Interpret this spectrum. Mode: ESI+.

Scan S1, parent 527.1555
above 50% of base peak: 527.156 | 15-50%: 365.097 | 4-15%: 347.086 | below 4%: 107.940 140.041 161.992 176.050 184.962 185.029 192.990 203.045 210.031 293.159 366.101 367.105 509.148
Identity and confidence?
C23H26F3N4O5S+ fits the precursor and fragments; [M+H]+ of C23H25F3N4O5S. Structure not assigned. RT 8.2 min.
Peak formulas, by exact mass: 527.156: C23H26F3N4O5S+ (precursor); 509.148: C23H24F3N4O4S+; 184.962: C3F3N2O2S+

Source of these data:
Acquired on: impact HD
Preparation in this study: Culture on ISP2 agar 4 days, extracted with 50% MeOH/water, freeze-dried and resuspended; UltiMate 3000 UPLC, Kinetex 1.7 um C18 column, Bruker Maxis Impact Q-TOF, ESI positive.
This injection: run type: medium control; extract: 50% methanol in water; medium: ISP2 agar; method: C18 reversed phase, positive ESI, Q-TOF (impact HD)
Data set: Amycolatopsis sp AA4 - small dataset
Keywords: Amycolatopsis, Actinobacteria
